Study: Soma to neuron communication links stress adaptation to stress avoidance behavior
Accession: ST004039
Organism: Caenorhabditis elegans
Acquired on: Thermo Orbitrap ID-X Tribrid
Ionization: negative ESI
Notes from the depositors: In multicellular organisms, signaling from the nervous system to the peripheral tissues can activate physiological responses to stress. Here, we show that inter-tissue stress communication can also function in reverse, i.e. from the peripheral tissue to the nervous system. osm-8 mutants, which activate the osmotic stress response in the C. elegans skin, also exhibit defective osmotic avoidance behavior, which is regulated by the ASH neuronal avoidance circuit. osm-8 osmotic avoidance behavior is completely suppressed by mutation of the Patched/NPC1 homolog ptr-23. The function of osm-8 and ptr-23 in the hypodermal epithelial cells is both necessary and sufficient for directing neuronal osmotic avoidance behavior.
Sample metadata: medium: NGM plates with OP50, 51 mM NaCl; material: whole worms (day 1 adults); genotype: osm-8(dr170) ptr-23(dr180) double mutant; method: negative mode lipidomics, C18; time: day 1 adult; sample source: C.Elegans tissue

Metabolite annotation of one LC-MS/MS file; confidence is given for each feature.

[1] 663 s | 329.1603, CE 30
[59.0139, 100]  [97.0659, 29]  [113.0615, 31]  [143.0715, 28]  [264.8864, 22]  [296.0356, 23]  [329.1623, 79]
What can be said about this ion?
Ion formula C16H25O7-; adduct and structure open. (p = 0.96).
Annotated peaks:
  m/z 329.1623 precursor
  m/z 143.0715 C7H11O3-
  m/z 113.0615 C6H9O2-
  m/z 97.0659 C6H9O-
  m/z 59.0139 C2H3O2-

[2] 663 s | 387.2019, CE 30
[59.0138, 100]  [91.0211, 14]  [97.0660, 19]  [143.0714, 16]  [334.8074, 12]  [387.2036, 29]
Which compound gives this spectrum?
Ion formula C19H31O8-; adduct and structure open. (p = 0.91).
Annotated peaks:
  m/z 387.2036 precursor
  m/z 143.0714 C7H11O3-
  m/z 97.0660 C6H9O-
  m/z 59.0138 C2H3O2-

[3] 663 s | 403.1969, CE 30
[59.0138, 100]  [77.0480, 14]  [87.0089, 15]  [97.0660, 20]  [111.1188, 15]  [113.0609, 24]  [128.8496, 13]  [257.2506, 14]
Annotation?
Ion formula C19H31O9-; adduct and structure open. (p = 0.99).
Annotated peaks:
  m/z 113.0609 C6H9O2-
  m/z 111.1188 C8H15-
  m/z 97.0660 C6H9O-
  m/z 87.0089 C3H3O3-
  m/z 59.0138 C2H3O2-

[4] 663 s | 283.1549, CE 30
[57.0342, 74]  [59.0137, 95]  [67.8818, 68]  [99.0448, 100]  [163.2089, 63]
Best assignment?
Ion formula C15H23O5-; adduct and structure open. (p = 0.96).
Annotated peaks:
  m/z 99.0448 C5H7O2-
  m/z 59.0137 C2H3O2-
  m/z 57.0342 C3H5O-

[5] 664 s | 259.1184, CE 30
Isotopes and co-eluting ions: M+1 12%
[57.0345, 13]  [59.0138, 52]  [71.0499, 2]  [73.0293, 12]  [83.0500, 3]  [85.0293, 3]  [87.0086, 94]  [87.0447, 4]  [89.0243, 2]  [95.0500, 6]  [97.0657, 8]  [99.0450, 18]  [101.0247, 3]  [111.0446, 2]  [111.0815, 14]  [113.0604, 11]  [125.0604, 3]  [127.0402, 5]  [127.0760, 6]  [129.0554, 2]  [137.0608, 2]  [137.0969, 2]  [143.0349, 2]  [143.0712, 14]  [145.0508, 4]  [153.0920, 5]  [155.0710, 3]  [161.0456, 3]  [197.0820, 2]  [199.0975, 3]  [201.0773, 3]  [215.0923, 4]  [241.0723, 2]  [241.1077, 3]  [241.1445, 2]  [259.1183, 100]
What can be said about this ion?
Ion formula C12H19O6-; adduct and structure open. (p = 1.00).
Annotated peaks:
  m/z 259.1183 precursor
  m/z 215.0923 C10H15O5- (loss of C2H4O)
  m/z 153.0920 C9H13O2-
  m/z 145.0508 C6H9O4-
  m/z 143.0712 C7H11O3-
  m/z 127.0760 C7H11O2-
  m/z 127.0402 C6H7O3-
  m/z 113.0604 C6H9O2-
  m/z 111.0815 C7H11O-
  m/z 99.0450 C5H7O2-
  m/z 97.0657 C6H9O-
  m/z 95.0500 C6H7O-
  m/z 87.0447 C4H7O2-
  m/z 87.0086 C3H3O3-
  m/z 73.0293 C3H5O2-
  m/z 59.0138 C2H3O2-
  m/z 57.0345 C3H5O-

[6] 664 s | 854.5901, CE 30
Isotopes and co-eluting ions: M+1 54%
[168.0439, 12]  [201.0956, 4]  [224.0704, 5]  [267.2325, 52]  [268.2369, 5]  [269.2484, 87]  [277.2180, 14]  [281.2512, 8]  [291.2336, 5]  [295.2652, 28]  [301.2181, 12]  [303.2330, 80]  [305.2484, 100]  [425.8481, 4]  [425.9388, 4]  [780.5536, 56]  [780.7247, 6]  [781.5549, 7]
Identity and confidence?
[M+CH3COO]- of PC 37:4, C45H82NO8P (rule-based lipid annotation). Only the total of carbons and double bonds is known.
Annotated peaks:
  m/z 780.5536 C44H79NO8P- (loss of C3H6O2)
  m/z 305.2484 C20H33O2-
  m/z 303.2330 C20H31O2-
  m/z 301.2181 C20H29O2-
  m/z 291.2336 C19H31O2-
  m/z 277.2180 C18H29O2-
  m/z 269.2484 C17H33O2-
  m/z 267.2325 C17H31O2-
  m/z 168.0439 C4H11NO4P-

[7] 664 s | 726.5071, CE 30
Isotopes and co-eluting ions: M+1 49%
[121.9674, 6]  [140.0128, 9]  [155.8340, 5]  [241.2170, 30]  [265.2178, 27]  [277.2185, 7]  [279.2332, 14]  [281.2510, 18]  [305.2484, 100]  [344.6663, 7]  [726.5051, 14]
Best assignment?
Lipid: PE 15:0_20:3 (C40H74NO8P, [M-H]-).
Annotated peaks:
  m/z 726.5051 precursor
  m/z 305.2484 C20H33O2-
  m/z 279.2332 C18H31O2-
  m/z 265.2178 C17H29O2-
  m/z 241.2170 C15H29O2-
  m/z 140.0128 C2H7NO4P-

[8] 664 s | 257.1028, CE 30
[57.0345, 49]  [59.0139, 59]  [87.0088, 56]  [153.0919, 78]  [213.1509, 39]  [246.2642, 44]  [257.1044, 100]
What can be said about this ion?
Ion formula C12H17O6-; adduct and structure open. (p = 0.99).
Annotated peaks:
  m/z 257.1044 precursor
  m/z 153.0919 C9H13O2-
  m/z 87.0088 C3H3O3-
  m/z 59.0139 C2H3O2-
  m/z 57.0345 C3H5O-
